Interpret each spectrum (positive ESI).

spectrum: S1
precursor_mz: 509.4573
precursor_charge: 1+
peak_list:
  493.2710: 7
  491.4454: 8  # C32H59O3+ loss of H2O
  473.4332: 10
  256.2345: 8
  255.2315: 56  # C16H31O2+
  238.2251: 16
  237.2211: 100  # C16H29O+
  219.2106: 30  # C16H27+
  163.1488: 8  # C12H19+
  149.1326: 10  # C11H17+
  135.1169: 18  # C10H15+
  125.0962: 7  # C8H13O+
  123.1163: 9  # C9H15+
  121.1009: 19  # C9H13+
  111.1168: 7  # C8H15+
  109.1012: 14  # C8H13+
  107.0853: 7  # C8H11+
  97.1013: 18  # C7H13+
  97.0642: 7  # C6H9O+
  95.0853: 15  # C7H11+
  83.0855: 18  # C6H11+
  81.0701: 11  # C6H9+
Interpretation: Composition C32H61O4+; not identified further. RT 15.6 min.

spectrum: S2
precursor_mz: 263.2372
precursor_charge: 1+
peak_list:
  263.2368: 100  # C18H31O+ precursor
  246.2288: 12
  245.2264: 47  # C18H29+ loss of H2O
  219.2082: 6
  179.1790: 6  # C13H23+ loss of C5H8O
  161.1313: 9
  147.1162: 12  # C11H15+ loss of C7H16O
  135.1164: 7  # C10H15+ loss of C8H16O
  133.1012: 13  # C10H13+ loss of C8H18O
  123.1170: 11  # C9H15+ loss of C9H16O
  121.1021: 14  # C9H13+ loss of C9H18O
  119.0856: 15  # C9H11+ loss of C9H20O
  109.1012: 17  # C8H13+ loss of C10H18O
  107.0858: 17  # C8H11+ loss of C10H20O
  105.0700: 13  # C8H9+ loss of C10H22O
  95.0856: 47  # C7H11+ loss of C11H20O
  93.0699: 18  # C7H9+ loss of C11H22O
  91.0546: 21  # C7H7+ loss of C11H24O
  83.0853: 7  # C6H11+ loss of C12H20O
  81.0702: 38  # C6H9+ loss of C12H22O
  79.0539: 12  # C6H7+ loss of C12H24O
  67.0539: 7  # C5H7+ loss of C13H24O
Interpretation: Composition C18H31O+; not identified further. Class: Fatty Acyls. Possibly formed in the source. RT 15.4 min.

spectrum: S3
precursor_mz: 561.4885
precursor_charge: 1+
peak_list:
  561.4853: 100  # C36H65O4+ precursor
  529.4594: 4
  173.1337: 4
  161.1319: 3  # C12H17+
  151.1484: 5  # C11H19+
  149.1315: 4
  147.1166: 4  # C11H15+
  137.1320: 4  # C10H17+
  135.1169: 7  # C10H15+
  133.1016: 4  # C10H13+
  123.1170: 8  # C9H15+
  121.1013: 9  # C9H13+
  119.0852: 5  # C9H11+
  109.1011: 13  # C8H13+
  107.0858: 7  # C8H11+
  105.0704: 3  # C8H9+
  97.1014: 6  # C7H13+
  95.0858: 25  # C7H11+
  93.0701: 8  # C7H9+
  83.0858: 6  # C6H11+
  81.0701: 22  # C6H9+
  67.0545: 6  # C5H7+
Interpretation: Composition C36H65O4+; not identified further. RT 14.9 min.

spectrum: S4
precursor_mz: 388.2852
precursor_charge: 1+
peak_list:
  388.2845: 12  # C24H38NO3+ precursor
  313.2522: 14  # C22H33O+ loss of C2H5NO2
  307.2242: 15
  205.1951: 6  # C15H25+ loss of C9H13NO3
  167.0902: 8
  166.0860: 72  # C9H12NO2+
  149.1328: 6  # C11H17+
  137.1328: 8  # C10H17+
  135.1163: 10  # C10H15+
  123.1172: 9  # C9H15+
  121.1017: 9  # C9H13+
  121.0836: 8
  120.0809: 100  # C8H10N+
  109.1008: 8  # C8H13+
  107.0851: 9  # C8H11+
  103.0544: 4
  95.0856: 18  # C7H11+
  93.0702: 8  # C7H9+
  81.0700: 14  # C6H9+
  79.0550: 5  # C6H7+
Interpretation: C24H38NO3+; most likely C24H37NO3 as [M+H]+. No structure assigned. Class: Carboxylic acids and derivatives. RT 15.1 min.

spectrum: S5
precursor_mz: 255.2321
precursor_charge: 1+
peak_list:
  237.2209: 74  # C16H29O+ loss of H2O
  219.2108: 100  # C16H27+ loss of 2 H2O
  163.1482: 37
  153.1277: 33  # C10H17O+ loss of C6H14O
  149.1323: 50
  139.1117: 43  # C9H15O+ loss of C7H16O
  135.1166: 61  # C10H15+ loss of C6H16O2
  125.0963: 34  # C8H13O+ loss of C8H18O
  121.1011: 48  # C9H13+ loss of C7H18O2
  111.0806: 33  # C7H11O+ loss of C9H20O
  109.1011: 34  # C8H13+ loss of C8H18O2
  107.0858: 48  # C8H11+ loss of C8H20O2
  102.0915: 36
  97.1016: 60  # C7H13+ loss of C9H18O2
  97.0649: 63  # C6H9O+ loss of C10H22O
  95.0857: 69  # C7H11+ loss of C9H20O2
  93.0698: 59  # C7H9+ loss of C9H22O2
  88.0760: 68
  83.0857: 83  # C6H11+ loss of C10H20O2
  81.0701: 64  # C6H9+ loss of C10H22O2
  79.0544: 26  # C6H7+ loss of C10H24O2
  69.0698: 43  # C5H9+ loss of C11H22O2
Interpretation: Composition C16H31O2+; not identified further. RT 15.6 min.

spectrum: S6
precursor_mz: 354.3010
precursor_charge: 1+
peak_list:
  354.3001: 23  # C21H40NO3+ precursor
  352.2540: 6
  135.1171: 8  # C10H15+
  133.1043: 6
  132.1019: 100  # C6H14NO2+
  121.1012: 5  # C9H13+
  118.0866: 8  # C5H12NO2+
  116.0709: 9  # C5H10NO2+
  86.0967: 89  # C5H12N+
  83.0872: 6
  72.0809: 6  # C4H10N+
Interpretation: C21H40NO3+; most likely C21H39NO3 as [M+H]+. No structure assigned. Class: Carboxylic acids and derivatives. RT 15.0 min.

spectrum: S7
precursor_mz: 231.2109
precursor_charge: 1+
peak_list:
  231.2107: 100  # C17H27+ precursor
  189.1635: 4  # C14H21+ loss of C3H6
  175.1486: 8  # C13H19+ loss of C4H8
  161.1326: 16  # C12H17+ loss of C5H10
  149.1321: 8  # C11H17+ loss of C6H10
  147.1163: 16  # C11H15+ loss of C6H12
  135.1170: 8  # C10H15+ loss of C7H12
  133.1009: 27  # C10H13+ loss of C7H14
  121.1013: 14  # C9H13+ loss of C8H14
  119.0855: 31  # C9H11+ loss of C8H16
  109.1009: 7  # C8H13+ loss of C9H14
  107.0858: 12  # C8H11+ loss of C9H16
  105.0700: 29  # C8H9+ loss of C9H18
  95.0857: 12  # C7H11+ loss of C10H16
  93.0699: 17  # C7H9+ loss of C10H18
  92.0583: 4
  91.0544: 39  # C7H7+ loss of C10H20
  81.0699: 16  # C6H9+ loss of C11H18
  79.0547: 13  # C6H7+ loss of C11H20
  67.0548: 6  # C5H7+ loss of C12H20
Interpretation: Composition C17H27+; not identified further. RT 14.6 min.

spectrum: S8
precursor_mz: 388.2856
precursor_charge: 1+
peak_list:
  388.2834: 13  # C24H38NO3+ precursor
  313.2519: 7  # C22H33O+ loss of C2H5NO2
  307.2238: 17
  167.0902: 7
  166.0858: 76  # C9H12NO2+
  137.1328: 5  # C10H17+
  131.0490: 5  # C9H7O+
  123.1155: 5
  121.1007: 7  # C9H13+
  121.0838: 10
  120.0809: 100  # C8H10N+
  109.1005: 6  # C8H13+
  107.0856: 5  # C8H11+
  95.0855: 11  # C7H11+
  93.0698: 8  # C7H9+
  81.0702: 9  # C6H9+
Interpretation: C24H38NO3+; most likely C24H37NO3 as [M+H]+. No structure assigned. RT 15.0 min.

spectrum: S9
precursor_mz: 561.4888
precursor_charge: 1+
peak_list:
  561.4868: 100  # C36H65O4+ precursor
  529.4624: 5  # C35H61O3+ loss of CH4O
  307.2623: 3  # C20H35O2+
  173.1327: 3  # C13H17+
  159.1170: 4  # C12H15+
  151.1481: 3  # C11H19+
  149.1325: 4  # C11H17+
  137.1325: 5  # C10H17+
  135.1167: 7  # C10H15+
  133.1015: 4  # C10H13+
  131.0857: 3  # C10H11+
  123.1171: 7  # C9H15+
  121.1018: 7  # C9H13+
  119.0858: 5  # C9H11+
  109.1013: 13  # C8H13+
  107.0859: 5  # C8H11+
  97.1014: 5  # C7H13+
  95.0855: 25  # C7H11+
  93.0707: 5  # C7H9+
  83.0856: 6  # C6H11+
  81.0700: 18  # C6H9+
  67.0542: 5  # C5H7+
Interpretation: Composition C36H65O4+; not identified further. RT 14.9 min.

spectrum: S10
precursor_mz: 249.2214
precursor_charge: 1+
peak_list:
  249.2210: 100  # C17H29O+ precursor
  232.2133: 8
  231.2102: 49  # C17H27+ loss of H2O
  175.1476: 6  # C13H19+ loss of C4H10O
  161.1320: 9  # C12H17+ loss of C5H12O
  149.1318: 9  # C11H17+ loss of C6H12O
  147.1174: 11  # C11H15+ loss of C6H14O
  137.1320: 6  # C10H17+ loss of C7H12O
  135.1166: 8  # C10H15+ loss of C7H14O
  133.1008: 16  # C10H13+ loss of C7H16O
  121.1009: 14  # C9H13+ loss of C8H16O
  119.0858: 12  # C9H11+ loss of C8H18O
  109.1012: 17  # C8H13+ loss of C9H16O
  107.0855: 10  # C8H11+ loss of C9H18O
  105.0698: 12  # C8H9+ loss of C9H20O
  97.0649: 7  # C6H9O+ loss of C11H20
  95.0856: 32  # C7H11+ loss of C10H18O
  93.0701: 23  # C7H9+ loss of C10H20O
  91.0542: 19  # C7H7+ loss of C10H22O
  81.0700: 29  # C6H9+ loss of C11H20O
  79.0546: 12  # C6H7+ loss of C11H22O
  67.0543: 7  # C5H7+ loss of C12H22O
Interpretation: Composition C17H29O+; not identified further. RT 14.6 min.

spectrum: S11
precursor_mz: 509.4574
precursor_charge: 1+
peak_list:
  473.4340: 9  # C32H57O2+ loss of 2 H2O
  256.2354: 8
  255.2317: 54  # C16H31O2+
  238.2255: 13
  237.2212: 100  # C16H29O+
  219.2106: 27  # C16H27+
  163.1479: 6  # C12H19+
  153.1273: 6  # C10H17O+
  149.1324: 11  # C11H17+
  139.1112: 8  # C9H15O+
  135.1165: 15  # C10H15+
  123.1168: 8  # C9H15+
  121.1011: 14  # C9H13+
  111.1169: 6  # C8H15+
  109.1012: 11  # C8H13+
  107.0857: 8  # C8H11+
  97.1012: 16  # C7H13+
  97.0647: 6  # C6H9O+
  95.0855: 15  # C7H11+
  93.0700: 7  # C7H9+
  83.0857: 14  # C6H11+
  81.0699: 12  # C6H9+
Interpretation: Composition C32H61O4+; not identified further. RT 15.6 min.

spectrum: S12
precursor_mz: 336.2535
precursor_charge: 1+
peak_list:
  336.2526: 81  # C20H34NO3+ precursor
  304.2266: 7  # C19H30NO2+ loss of CH4O
  252.1953: 9  # C15H26NO2+ loss of C5H8O
  221.1723: 14
  220.1692: 100  # C14H22NO+ loss of C6H12O2
  178.1222: 4  # C11H16NO+ loss of C9H18O2
  136.0762: 3
  94.0652: 18  # C6H8N+
  85.0648: 9  # C5H9O+
Interpretation: C20H34NO3+; most likely C20H33NO3 as [M+H]+. No structure assigned. RT 14.6 min.

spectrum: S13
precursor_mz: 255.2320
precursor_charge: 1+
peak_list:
  237.2210: 63  # C16H29O+ loss of H2O
  219.2109: 100  # C16H27+ loss of 2 H2O
  163.1481: 30
  153.1272: 25  # C10H17O+ loss of C6H14O
  149.1324: 37
  139.1114: 43  # C9H15O+ loss of C7H16O
  135.1169: 56  # C10H15+ loss of C6H16O2
  125.0958: 29  # C8H13O+ loss of C8H18O
  121.1015: 48  # C9H13+ loss of C7H18O2
  111.0804: 28  # C7H11O+ loss of C9H20O
  109.1015: 41  # C8H13+ loss of C8H18O2
  107.0857: 47  # C8H11+ loss of C8H20O2
  97.1013: 66  # C7H13+ loss of C9H18O2
  97.0645: 57  # C6H9O+ loss of C10H22O
  95.0859: 66  # C7H11+ loss of C9H20O2
  93.0701: 61  # C7H9+ loss of C9H22O2
  88.0758: 33
  85.1015: 25  # C6H13+ loss of C10H18O2
  83.0855: 83  # C6H11+ loss of C10H20O2
  81.0699: 61  # C6H9+ loss of C10H22O2
  79.0547: 36  # C6H7+ loss of C10H24O2
  69.0703: 48  # C5H9+ loss of C11H22O2
Interpretation: Composition C16H31O2+; not identified further. Class: Fatty Acyls. RT 15.6 min.

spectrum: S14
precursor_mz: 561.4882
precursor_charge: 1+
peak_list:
  561.4869: 100  # C36H65O4+ precursor
  529.4611: 4  # C35H61O3+ loss of CH4O
  307.2634: 3  # C20H35O2+
  151.1485: 4  # C11H19+
  149.1324: 4  # C11H17+
  147.1166: 3  # C11H15+
  145.1015: 3  # C11H13+
  137.1321: 5  # C10H17+
  135.1167: 6  # C10H15+
  133.1009: 4  # C10H13+
  123.1169: 6  # C9H15+
  121.1012: 7  # C9H13+
  119.0853: 4  # C9H11+
  109.1011: 12  # C8H13+
  107.0858: 6  # C8H11+
  105.0704: 3  # C8H9+
  97.1015: 4  # C7H13+
  95.0858: 21  # C7H11+
  93.0701: 5  # C7H9+
  83.0858: 5  # C6H11+
  81.0701: 14  # C6H9+
  67.0547: 4  # C5H7+
Interpretation: Composition C36H65O4+; not identified further. RT 14.8 min.

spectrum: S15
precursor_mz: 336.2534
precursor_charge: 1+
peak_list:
  336.2530: 66  # C20H34NO3+ precursor
  304.2268: 7  # C19H30NO2+ loss of CH4O
  252.1962: 9  # C15H26NO2+ loss of C5H8O
  221.1730: 12
  220.1694: 100  # C14H22NO+ loss of C6H12O2
  178.1230: 5  # C11H16NO+ loss of C9H18O2
  136.0755: 4
  94.0651: 17  # C6H8N+
  85.0651: 9  # C5H9O+
  82.0654: 2
Interpretation: C20H34NO3+; most likely C20H33NO3 as [M+H]+. No structure assigned. RT 14.6 min.

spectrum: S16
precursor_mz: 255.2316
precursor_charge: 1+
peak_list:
  237.2215: 68  # C16H29O+ loss of H2O
  219.2103: 100  # C16H27+ loss of 2 H2O
  167.1440: 23  # C11H19O+ loss of C5H12O
  163.1478: 30
  153.1274: 28  # C10H17O+ loss of C6H14O
  149.1322: 47
  139.1111: 31  # C9H15O+ loss of C7H16O
  135.1167: 45  # C10H15+ loss of C6H16O2
  125.0956: 35  # C8H13O+ loss of C8H18O
  123.1168: 22  # C9H15+ loss of C7H16O2
  121.1009: 51  # C9H13+ loss of C7H18O2
  111.0807: 33  # C7H11O+ loss of C9H20O
  109.1013: 30  # C8H13+ loss of C8H18O2
  107.0855: 47  # C8H11+ loss of C8H20O2
  97.1013: 68  # C7H13+ loss of C9H18O2
  97.0646: 41  # C6H9O+ loss of C10H22O
  95.0857: 66  # C7H11+ loss of C9H20O2
  93.0699: 61  # C7H9+ loss of C9H22O2
  83.0856: 92  # C6H11+ loss of C10H20O2
  81.0699: 54  # C6H9+ loss of C10H22O2
  79.0541: 36  # C6H7+ loss of C10H24O2
  69.0701: 48  # C5H9+ loss of C11H22O2
Interpretation: Composition C16H31O2+; not identified further. Class: Fatty Acyls. RT 15.8 min.

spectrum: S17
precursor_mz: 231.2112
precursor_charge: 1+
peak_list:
  231.2104: 100  # C17H27+ precursor
  189.1633: 4  # C14H21+ loss of C3H6
  175.1481: 8  # C13H19+ loss of C4H8
  161.1320: 13  # C12H17+ loss of C5H10
  149.1320: 6  # C11H17+ loss of C6H10
  147.1162: 13  # C11H15+ loss of C6H12
  135.1171: 8  # C10H15+ loss of C7H12
  133.1008: 22  # C10H13+ loss of C7H14
  121.1015: 9  # C9H13+ loss of C8H14
  119.0856: 22  # C9H11+ loss of C8H16
  107.0851: 6  # C8H11+ loss of C9H16
  105.0702: 26  # C8H9+ loss of C9H18
  95.0858: 14  # C7H11+ loss of C10H16
  93.0702: 16  # C7H9+ loss of C10H18
  91.0546: 31  # C7H7+ loss of C10H20
  81.0700: 13  # C6H9+ loss of C11H18
  79.0543: 11  # C6H7+ loss of C11H20
Interpretation: Composition C17H27+; not identified further. RT 14.6 min.

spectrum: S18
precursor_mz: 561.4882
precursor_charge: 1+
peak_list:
  561.4870: 100  # C36H65O4+ precursor
  529.4615: 5  # C35H61O3+ loss of CH4O
  307.2629: 3  # C20H35O2+
  182.0490: 8
  173.1322: 3  # C13H17+
  151.1478: 3  # C11H19+
  149.1325: 4  # C11H17+
  147.1167: 3  # C11H15+
  137.1326: 5  # C10H17+
  135.1168: 6  # C10H15+
  133.1013: 3  # C10H13+
  123.1169: 7  # C9H15+
  121.1012: 7  # C9H13+
  119.0856: 3  # C9H11+
  109.1012: 12  # C8H13+
  107.0857: 5  # C8H11+
  97.1013: 4  # C7H13+
  95.0856: 20  # C7H11+
  93.0699: 4  # C7H9+
  83.0857: 4  # C6H11+
  81.0700: 15  # C6H9+
  67.0545: 3  # C5H7+
Interpretation: Composition C36H65O4+; not identified further. RT 14.6 min.

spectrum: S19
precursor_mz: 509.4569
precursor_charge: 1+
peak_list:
  473.4348: 7  # C32H57O2+ loss of 2 H2O
  256.2355: 7
  255.2320: 54  # C16H31O2+
  238.2244: 15
  237.2208: 100  # C16H29O+
  219.2107: 27  # C16H27+
  163.1481: 7  # C12H19+
  153.1272: 7  # C10H17O+
  149.1323: 13  # C11H17+
  139.1115: 7  # C9H15O+
  135.1171: 18  # C10H15+
  125.0962: 8  # C8H13O+
  123.1171: 9  # C9H15+
  121.1009: 18  # C9H13+
  109.1012: 12  # C8H13+
  107.0854: 10  # C8H11+
  97.1012: 19  # C7H13+
  97.0651: 8  # C6H9O+
  95.0856: 16  # C7H11+
  93.0702: 7  # C7H9+
  83.0857: 17  # C6H11+
  81.0698: 14  # C6H9+
Interpretation: Composition C32H61O4+; not identified further. RT 15.6 min.

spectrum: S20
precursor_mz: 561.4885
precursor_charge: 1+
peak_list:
  561.4865: 100  # C36H65O4+ precursor
  529.4593: 4
  182.0493: 21
  163.1474: 3  # C12H19+
  151.1479: 3  # C11H19+
  149.1326: 5  # C11H17+
  147.1168: 3  # C11H15+
  137.1324: 5  # C10H17+
  135.1168: 7  # C10H15+
  133.1009: 4  # C10H13+
  131.0852: 3  # C10H11+
  123.1169: 9  # C9H15+
  121.1011: 8  # C9H13+
  119.0853: 3  # C9H11+
  109.1014: 15  # C8H13+
  107.0853: 6  # C8H11+
  97.1014: 5  # C7H13+
  95.0855: 23  # C7H11+
  93.0698: 5  # C7H9+
  83.0856: 5  # C6H11+
  81.0702: 16  # C6H9+
  67.0544: 4  # C5H7+
Interpretation: Composition C36H65O4+; not identified further. RT 14.6 min.
Chance of each structure for C36H66O5 [M+H-H2O]+: CCCCCCC(O)CC=CCCCCCCCC(=O)OC(=O)CCCCCCCC=CCC(O)CCCCCC, p=0.04; CCCCCC=CCC(CCCCCCCCC(=O)O)OC(CC=CCCCCC)CCCCCCCCC(=O)O, p=0.04; CCCCCCC(CC=CCCCCCCCC(=O)O)OC(CC=CCCCCCCCC(=O)O)CCCCCC, p=0.04; CCCCCCC(O)CC=CCCCCCCCC(=O)OC(CC=CCCCCCCCC(=O)O)CCCCCC, p=0.03; other, p=0.85

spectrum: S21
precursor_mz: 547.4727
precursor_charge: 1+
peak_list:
  547.4709: 100  # C35H63O4+ precursor
  147.1167: 5  # C11H15+
  137.1323: 7  # C10H17+
  135.1171: 9  # C10H15+
  123.1167: 8  # C9H15+
  121.1017: 7  # C9H13+
  109.1012: 16  # C8H13+
  107.0844: 6
  97.1017: 6  # C7H13+
  95.0857: 25  # C7H11+
  93.0703: 6  # C7H9+
  83.0856: 5  # C6H11+
  81.0699: 15  # C6H9+
Interpretation: Composition C35H63O4+; not identified further. RT 14.7 min.

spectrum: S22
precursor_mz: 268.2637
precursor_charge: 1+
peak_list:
  268.2633: 100  # C17H34NO+ precursor
  251.2363: 18  # C17H31O+ loss of NH3
  235.2049: 9
  233.2260: 15  # C17H29+ loss of H2O + NH3
  217.1938: 8
  149.1321: 9
  135.1166: 13  # C10H15+ loss of C7H19NO
  121.1013: 14  # C9H13+ loss of C8H21NO
  114.0905: 8  # C6H12NO+ loss of C11H22
  111.1165: 9  # C8H15+ loss of C9H19NO
  109.1013: 14  # C8H13+ loss of C9H21NO
  107.0848: 10  # C8H11+ loss of C9H23NO
  100.0763: 11  # C5H10NO+ loss of C12H24
  97.1020: 21  # C7H13+ loss of C10H21NO
  97.0644: 11  # C6H9O+ loss of C11H25N
  95.0854: 28  # C7H11+ loss of C10H23NO
  93.0700: 14  # C7H9+ loss of C10H25NO
  91.0545: 8  # C7H7+ loss of C10H27NO
  83.0859: 29  # C6H11+ loss of C11H23NO
  81.0703: 24  # C6H9+ loss of C11H25NO
  79.0542: 8  # C6H7+ loss of C11H27NO
  69.0700: 10  # C5H9+ loss of C12H25NO
Interpretation: Composition C17H34NO+; not identified further. RT 15.0 min.

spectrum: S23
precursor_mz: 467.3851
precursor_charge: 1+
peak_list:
  351.3084: 9
  350.3054: 39  # C22H40NO2+ loss of C5H11NO2
  337.2933: 7
  336.2889: 29  # C21H38NO2+ loss of C6H13NO2
  323.3135: 5
  322.3103: 22  # C21H40NO+ loss of C6H11NO3
  308.2955: 11  # C20H38NO+ loss of C7H13NO3
  303.2272: 5  # C15H31N2O4+ loss of C12H20
  185.9986: 14
  132.1018: 11  # C6H14NO2+
  118.0872: 4  # C5H12NO2+
  116.0704: 19  # C5H10NO2+
  87.0989: 6
  86.0966: 100  # C5H12N+
  72.0809: 43  # C4H10N+
  70.0657: 4  # C4H8N+
Interpretation: C27H51N2O4+; most likely C27H50N2O4 as [M+H]+. No structure assigned. Class: Carboxylic acids and derivatives. RT 15.7 min.

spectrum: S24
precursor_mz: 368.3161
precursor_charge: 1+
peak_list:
  368.3150: 16  # C22H42NO3+ precursor
  322.3094: 8  # C21H40NO+ loss of CH2O2
  237.2203: 3
  135.1169: 3
  133.1051: 7
  132.1017: 100  # C6H14NO2+
  121.1016: 3
  116.0706: 4
  95.0854: 4
  93.0702: 2
  87.0996: 4
  86.0965: 89  # C5H12N+
  83.0857: 3
  81.0700: 3
  70.0649: 2
  69.0699: 2
Interpretation: Lipid FA 16:1 amide of leucine (C22H41NO3, [M+H]+); chains and positions are not fixed. RT 15.6 min.

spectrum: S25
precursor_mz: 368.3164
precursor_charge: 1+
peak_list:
  368.3166: 16  # C22H42NO3+ precursor
  366.3006: 3
  366.2686: 4
  322.3105: 6  # C21H40NO+ loss of CH2O2
  237.2224: 3
  133.1055: 6
  132.1018: 100  # C6H14NO2+
  121.1012: 4
  116.0708: 7  # C5H10NO2+
  97.1021: 2
  95.0857: 5  # C7H11+
  87.1002: 5
  86.0966: 98  # C5H12N+
  83.0854: 3
  81.0697: 4
  70.0650: 3
  69.0704: 3
Interpretation: Lipid FA 16:1 amide of leucine (C22H41NO3, [M+H]+); chains and positions are not fixed. RT 15.6 min.

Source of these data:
Species: Pseudoalteromonas
Mass spectrometer: impact II
Study design: Reference dataset of bacterial culture extracts contributed to the microbeMASST library. It includes Burkholderia thailandensis isolates grown in culture and Vibrio coralliilyticus and Pseudoalteromonas strains isolated from coral. Culture medium blanks are included.
Extract: fresh (wet) material
Material: bacterial culture from coral isolate
Keywords: microbeMAAST, Burkholderia, Virbrio
